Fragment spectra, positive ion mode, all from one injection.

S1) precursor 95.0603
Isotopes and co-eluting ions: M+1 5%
(54.0344 100.0) <C3H4N+ loss of C2H3N>
(95.0606 3.6) <C5H7N2+ (precursor)>
(55.0420 2.7)
Call: The ion is C5H7N2+. Eluted at 7.3 min. Energy setting: 53.

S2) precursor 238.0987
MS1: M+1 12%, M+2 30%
(125.0157 100.0) <C7H6Cl+ chlorobenzyl>
(238.0998 17.8) <C13H17ClNO+ (precursor)>
(128.0625 11.2) <C10H8+•>
(89.0388 11.1) <C7H5+ loss of C6H12ClNO>
(115.0545 8.8) <C9H7+ loss of C4H10ClNO>
(116.0624 7.9)
(179.0629 7.4)
(129.0702 7.1) <C10H9+ loss of C3H8ClNO>
(220.0892 6.5)
(163.0314 5.9) <C10H8Cl+ loss of C3H9NO>
(207.0581 5.2)
(99.0000 4.5) <C5H4Cl+ loss of C8H13NO>
(153.0701 3.8)
(152.0267 2.9) <C8H7ClN+ loss of C5H10O>
(67.0546 2.9) <C5H7+ loss of C8H10ClNO>
(154.0779 2.6)
(165.0107 2.6) <C9H6ClO+ loss of C4H11N>
(152.0626 2.5)
(149.0160 2.3) <C9H6Cl+ loss of C4H11NO>
(90.0467 2.1)
Call: Level 2: Ketamine | C13H16ClNO | [M+H]+ | C1CCCC(NC)(c2ccccc2Cl)C1=O. (Benzene and substituted derivatives). Eluted at 7.2 min. Energy setting: 53.

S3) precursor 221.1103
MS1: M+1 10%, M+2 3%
(221.1112 100.0) <C12H17N2S+ (precursor)>
(90.0375 34.5) <C3H8NS+ loss of C9H9N>
(71.9903 27.5) <C2H2NS+ loss of C10H15N>
(164.0533 24.2) <C9H10NS+ loss of C3H7N>
(91.9514 23.2)
(62.0063 14.9) <CH4NS+ loss of C11H13N>
(105.0703 14.9) <C8H9+ from *c1c(C)cccc1C>
(147.0921 9.9) <C9H11N2+ loss of C3H6S>
(120.0811 9.3) <C8H10N+ from *Nc1c(C)cccc1C>
(73.0110 7.9) <C3H5S+ loss of C9H12N2>
(103.0548 7.6) <C8H7+ loss of C4H10N2S>
(121.0892 7.6) <C8H11N+•>
(106.0658 6.2) <C7H8N+ loss of C5H9NS>
(130.0659 6.0) <C9H8N+ loss of C3H9NS>
(115.8629 5.0)
(79.0545 4.7)
Call: [M+H]+, C12H16N2S, Cc1cccc(C)c1NC1=NCCCS1, Xylazine [level 2] Regioisomers cannot be ruled out by MS2. (Benzenoids > Benzene and substituted derivatives). Eluted at 7.1 min. Energy setting: 53.

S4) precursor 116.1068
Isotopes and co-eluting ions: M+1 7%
(72.0810 100.0) <C4H10N+ loss of C2H4O>
(58.0656 37.7) <C3H8N+ loss of C3H6O>
(55.0547 33.3) <C4H7+ loss of C2H7NO>
(59.0735 20.7)
(100.1123 18.9)
(59.0496 13.3) <C3H7O+ loss of C3H7N>
(60.0812 12.1) <C3H10N+ loss of C3H4O>
(74.0968 7.0) <C4H12N+ loss of C2H2O>
(58.0631 5.3)
(71.9588 4.7)
Call: The ion is C6H14NO+. Eluted at 7.4 min. Energy setting: 53.

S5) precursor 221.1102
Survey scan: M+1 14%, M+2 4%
(221.1115 100.0) <C12H17N2S+ (precursor)>
(90.0374 32.9) <C3H8NS+ loss of C9H9N>
(71.9904 24.1) <C2H2NS+ loss of C10H15N>
(164.0538 15.3) <C9H10NS+ loss of C3H7N>
(105.0702 13.8) <C8H9+ loss of C4H8N2S>
(73.0109 10.2) <C3H5S+ loss of C9H12N2>
(79.0544 9.8)
(120.0813 9.7) <C8H10N+ loss of C4H7NS>
(147.0924 7.0) <C9H11N2+ loss of C3H6S>
(91.9506 6.4)
(106.0655 6.2) <C7H8N+ loss of C5H9NS>
(103.0547 5.7) <C8H7+ loss of C4H10N2S>
(62.0063 5.4) <CH4NS+ loss of C11H13N>
(91.0547 5.2)
(58.0657 4.1) <C3H8N+ loss of C9H9NS>
(115.0344 3.4)
(75.9458 3.0)
(97.0117 2.9)
Call: Tentative: Xylazine (C12H16N2S, [M+H]+), Cc1cccc(C)c1NC1=NCCCS1, or a close isomer. Belongs to Benzenoids / Benzene and substituted derivatives. Eluted at 7.5 min. Energy setting: 53.

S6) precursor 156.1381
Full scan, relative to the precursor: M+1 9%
(56.0500 100.0) <C3H6N+ loss of C6H12O>
(112.1123 80.2) <C7H14N+ loss of C2H4O>
(58.0656 57.1) <C3H8N+ loss of C6H10O>
(86.0966 37.7) <C5H12N+ loss of C4H6O>
(70.0653 27.9) <C4H8N+ loss of C5H10O>
(69.0700 22.3) <C5H9+ loss of C4H9NO>
(98.0970 18.3) <C6H12N+ loss of C3H6O>
(59.0690 17.8)
(55.0547 16.5) <C4H7+ loss of C5H11NO>
(102.0552 12.4)
Call: The ion is C9H18NO+. Eluted at 6.7 min. Energy setting: 53.

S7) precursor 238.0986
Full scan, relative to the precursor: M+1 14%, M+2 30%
(125.0157 100.0) <C7H6Cl+ chlorobenzyl>
(238.0997 19.6) <C13H17ClNO+ (precursor)>
(128.0624 11.0) <C10H8+•>
(89.0388 10.4) <C7H5+ loss of C6H12ClNO>
(115.0546 8.1) <C9H7+ loss of C4H10ClNO>
(179.0626 7.6)
(220.0895 7.4)
(116.0624 7.4)
(129.0701 6.1) <C10H9+ loss of C3H8ClNO>
(163.0314 5.8) <C10H8Cl+ loss of C3H9NO>
(207.0575 5.2)
(98.9998 4.0) <C5H4Cl+ loss of C8H13NO>
(153.0697 3.5)
(67.0545 3.2) <C5H7+ loss of C8H10ClNO>
(165.0108 3.2) <C9H6ClO+ loss of C4H11N>
(152.0266 3.1) <C8H7ClN+ loss of C5H10O>
(90.0468 2.3)
(152.0619 2.2)
(154.0788 2.1)
Call: C13H16ClNO, seen as [M+H]+. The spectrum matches Ketamine, CNC1(c2ccccc2Cl)CCCCC1=O (MSI level 2). A positional isomer or stereoisomer could give the same spectrum. (Benzene and substituted derivatives). Eluted at 7.6 min. Energy setting: 53.

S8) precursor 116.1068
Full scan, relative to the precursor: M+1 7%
(72.0810 100.0) <C4H10N+ loss of C2H4O>
(58.0656 45.4) <C3H8N+ loss of C3H6O>
(55.0547 34.5) <C4H7+ loss of C2H7NO>
(100.1122 28.5)
(59.0733 26.3)
(59.0495 17.7) <C3H7O+ loss of C3H7N>
(60.0812 13.0) <C3H10N+ loss of C3H4O>
(57.0577 6.0)
(95.0493 5.8)
(74.0966 3.8)
(71.9581 3.7)
Call: The ion is C6H14NO+. Eluted at 7.4 min. Energy setting: 53.

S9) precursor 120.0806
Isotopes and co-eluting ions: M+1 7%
(103.0544 100.0) <C8H7+ loss of NH3>
(120.0811 99.8) <C8H10N+ (precursor)>
(95.0496 39.5)
(91.0544 23.8) <C7H7+ loss of CH3N>
(105.0456 12.2)
(93.0699 12.0) <C7H9+ loss of HCN>
(52.0188 11.4) <C3H2N+ loss of C5H8>
(92.1128 10.4)
(76.9621 9.6)
Call: The ion is C8H10N+. May be an in-source fragment. Eluted at 7.3 min. Energy setting: 53.

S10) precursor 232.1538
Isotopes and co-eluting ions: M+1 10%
(85.0286 100.0) <C4H5O2+ loss of C7H17NO2>
(232.1546 18.6) <C11H22NO4+ (precursor)>
(57.0340 8.3) <C3H5O+ loss of C8H17NO3>
(60.0812 5.7) <C3H10N+ loss of C8H12O4>
(173.0811 4.9) <C8H13O4+ loss of C3H9N>
(84.0810 3.5)
Call: The ion is C11H22NO4+. Class: Fatty Acyls. Eluted at 7.4 min. Energy setting: 53.

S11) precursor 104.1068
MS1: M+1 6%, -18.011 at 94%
(104.1073 100.0) <C5H14NO+ (precursor)>
(60.0812 50.2) <C3H10N+ loss of C2H4O>
(58.0655 22.5) <C3H8N+ loss of C2H6O>
(91.9484 3.2)
Call: The ion is C5H14NO+. Class: Organonitrogen compounds. Eluted at 7.1 min. Energy setting: 53.

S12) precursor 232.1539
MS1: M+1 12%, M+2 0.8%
(85.0287 100.0) <C4H5O2+ loss of C7H17NO2>
(87.0326 52.8)
(86.0320 52.1)
(60.0812 13.8) <C3H10N+ loss of C8H12O4>
(57.0340 9.6) <C3H5O+ loss of C8H17NO3>
(175.0865 8.3)
(58.0656 4.7) <C3H8N+ loss of C8H14O4>
(84.0811 4.7) <C5H10N+ loss of C6H12O4>
(58.0373 2.9)
(59.0382 2.5)
(61.0845 2.3)
(174.0835 2.2)
Call: The ion is C11H22NO4+. Class: Fatty Acyls. Eluted at 7.5 min. Energy setting: 53.

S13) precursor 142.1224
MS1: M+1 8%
(84.0811 100.0) <C5H10N+ loss of C3H6O>
(62.9294 76.1)
(58.0656 43.6) <C3H8N+ loss of C5H8O>
(121.9667 30.2)
(129.0791 16.1)
(103.0547 12.7)
(85.0287 11.8)
(59.0732 10.6)
Call: The ion is C8H16NO+. Eluted at 7.5 min. Energy setting: 53.
Candidates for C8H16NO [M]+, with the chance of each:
2-acetyl-1,1-dimethylpyrrolidin-1-ium, CC(=O)C1CCC[N+]1(C)C (38%)
CC(=O)C=C(C)[N+](C)(C)C (in silico) (3%)
something else (59%)

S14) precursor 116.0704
(58.0656 100.0) <C3H8N+ loss of C2H2O2>
(70.0654 49.1) <C4H8N+ loss of CH2O2>
(71.0131 27.7) <C3H3O2+ loss of C2H7N>
(88.0397 14.6) <C3H6NO2+ loss of C2H4>
(116.0711 9.3) <C5H10NO2+ (precursor)>
(99.0807 6.6)
(91.9525 4.3)
(88.8662 3.5)
Call: Likely formula C5H9NO2 ([M+H]+, ion C5H10NO2+). Eluted at 7.4 min. Energy setting: 53.

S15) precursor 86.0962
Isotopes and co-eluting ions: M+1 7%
(71.0732 100.0)
(86.0966 88.4) <C5H12N+ (precursor)>
(56.0500 37.4) <C3H6N+ loss of C2H6>
(58.0655 16.1) <C3H8N+ loss of C2H4>
(69.0702 13.3) <C5H9+ loss of NH3>
(82.0932 5.5)
(57.0579 5.2)
(55.0811 4.3)
Call: The ion is C5H12N+. Class: Organonitrogen compounds. May be an in-source fragment. Eluted at 7.4 min. Energy setting: 53.

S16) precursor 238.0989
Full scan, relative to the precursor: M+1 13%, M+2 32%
(125.0157 100.0) <C7H6Cl+ chlorobenzyl>
(238.0999 19.8) <C13H17ClNO+ (precursor)>
(128.0624 10.1) <C10H8+•>
(89.0389 9.8) <C7H5+ loss of C6H12ClNO>
(115.0546 9.3) <C9H7+ loss of C4H10ClNO>
(179.0627 8.2)
(116.0623 7.6)
(220.0893 7.6)
(163.0315 6.9) <C10H8Cl+ loss of C3H9NO>
(129.0701 6.2) <C10H9+ loss of C3H8ClNO>
(207.0576 5.1)
(98.9999 4.6) <C5H4Cl+ loss of C8H13NO>
(152.0267 3.9) <C8H7ClN+ loss of C5H10O>
(153.0705 3.8)
(67.0546 3.2) <C5H7+ loss of C8H10ClNO>
(165.0109 3.1) <C9H6ClO+ loss of C4H11N>
(154.0781 2.2)
(151.0315 2.2) <C9H8Cl+ loss of C4H9NO>
(90.0467 2.2)
Call: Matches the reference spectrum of Ketamine. Formula C13H16ClNO, ion [M+H]+, structure C1CCCC(NC)(c2ccccc2Cl)C1=O. Compound class: Benzenoids / Benzene and substituted derivatives. Eluted at 6.8 min. Energy setting: 53.

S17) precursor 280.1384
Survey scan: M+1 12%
(72.0811 100.0) <C4H10N+>
(55.0547 87.8) <C4H7+>
(114.0918 70.7) <C6H12NO+ loss of C5H10O6>
(56.0499 26.4) <C3H6N+>
(262.1295 25.6) <C11H20NO6+ loss of H2O>
(69.0339 24.4) <C4H5O+>
(118.0862 23.6) <C5H12NO2+ loss of C6H10O5>
(84.0812 20.3) <C5H10N+ loss of C6H12O7>
(67.0423 19.1)
(61.0290 18.1) <C2H5O2+>
(57.0702 18.1) <C4H9+>
(96.0446 16.8) <C5H6NO+ loss of C6H16O6>
(71.0139 15.3) <C3H3O2+>
(53.9645 13.0)
Call: Likely formula C11H21NO7 ([M+H]+, ion C11H22NO7+). Eluted at 6.8 min. Energy setting: 53.
Candidates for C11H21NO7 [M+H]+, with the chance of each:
CC(C)C(NC1OC(CO)C(O)C(O)C1O)C(=O)O (15%)
CC(C)C(NC(C=O)C(O)C(O)C(O)CO)C(=O)O (12%)
Fructosyl valine, CC(C)C(NC1(CO)OC(CO)C(O)C1O)C(=O)O (4%)
CC(C)C(N)C(=O)OC(C=O)C(O)C(O)C(O)CO (3%)
something else (66%)

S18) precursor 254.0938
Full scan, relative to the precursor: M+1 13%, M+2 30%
(116.0624 100.0) <C9H8+•>
(125.0156 92.1) <C7H6Cl+ loss of C6H11NO2>
(115.0546 89.9) <C9H7+ loss of C4H10ClNO2>
(254.0948 68.3) <C13H17ClNO2+ (precursor)>
(151.0314 45.0) <C9H8Cl+ loss of C4H9NO2>
(141.0703 30.0) <C11H9+ loss of C2H8ClNO2>
(142.0784 24.5) <C11H10+•>
(195.0575 14.7) <C11H12ClO+ loss of C2H5NO>
(89.0389 13.1) <C7H5+ loss of C6H12ClNO2>
(177.0473 12.7) <C11H10Cl+ loss of C2H7NO2>
(152.0264 11.3) <C8H7ClN+ loss of C5H10O2>
(117.0703 8.7) <C9H9+ loss of C4H8ClNO2>
(138.9951 8.0) <C7H4ClO+ loss of C6H13NO>
(91.0545 5.0) <C7H7+ loss of C6H10ClNO2>
(103.0546 4.9) <C8H7+ loss of C5H10ClNO2>
(98.9999 4.6) <C5H4Cl+ loss of C8H13NO2>
(65.0390 4.3) <C5H5+ loss of C8H12ClNO2>
(149.0156 4.3) <C9H6Cl+ loss of C4H11NO2>
(236.0840 4.2) <C13H15ClNO+ loss of H2O>
(162.0237 3.7)
(139.0060 3.5)
(133.0654 3.5)
(143.0607 3.0)
(129.0104 3.0)
(58.0293 2.8)
(180.0581 2.8)
(67.0545 2.8)
(128.0621 2.7)
Call: Likely formula C13H16ClNO2 ([M+H]+, ion C13H17ClNO2+). Eluted at 7.0 min. Energy setting: 53.
Candidates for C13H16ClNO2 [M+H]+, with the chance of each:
Cyclohexanone, 2-(2-chlorophenyl)-6-hydroxy-2-(methylamino), CNC1(c2ccccc2Cl)CCCC(O)C1=O (48%)
CNC1(c2ccccc2Cl)CCC(O)CC1=O (6%)
something else (46%)

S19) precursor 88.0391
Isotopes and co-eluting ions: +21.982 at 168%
(71.0130 100.0) <C3H3O2+ loss of NH3>
(88.0396 12.7) <C3H6NO2+ (precursor)>
(70.0654 7.5)
(71.0495 5.8)
(58.0657 4.5)
(63.9003 2.6)
(58.8905 2.6)
Call: The ion is C3H6NO2+. May be an in-source fragment. Eluted at 7.5 min. Energy setting: 53.

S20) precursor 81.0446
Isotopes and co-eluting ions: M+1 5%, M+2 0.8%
(54.0343 100.0) <C3H4N+ loss of HCN>
(81.0450 39.7) <C4H5N2+ (precursor)>
(53.9979 14.4)
(73.0374 4.0)
Call: The ion is C4H5N2+. Eluted at 7.6 min. Energy setting: 53.
Candidates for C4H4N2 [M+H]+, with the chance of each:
Pyrimidine, c1cncnc1 (16%)
Pyrazine, c1cnccn1 (9%)
Pyridazine, c1ccnnc1 (3%)
something else (72%)

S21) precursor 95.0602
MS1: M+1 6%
(54.0344 100.0) <C3H4N+ loss of C2H3N>
(95.0607 6.6) <C5H7N2+ (precursor)>
(55.0421 2.8)
Call: The ion is C5H7N2+. Eluted at 7.7 min. Energy setting: 53.

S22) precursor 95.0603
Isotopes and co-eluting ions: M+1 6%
(54.0344 100.0) <C3H4N+ loss of C2H3N>
(55.0421 4.3)
(91.9507 2.5)
(95.0608 2.2) <C5H7N2+ (precursor)>
(88.8806 2.2)
Call: The ion is C5H7N2+. Eluted at 6.9 min. Energy setting: 53.

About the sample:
Sample origin: Rattus norvegicus
Instrument: Thermo Q Exactive Orbitrap
Run details: dose: 15 mg/kg/day; health: control (group housed); material: serum; time: 3 weeks treatment; treatment: fluoxetine; group: Control
Title: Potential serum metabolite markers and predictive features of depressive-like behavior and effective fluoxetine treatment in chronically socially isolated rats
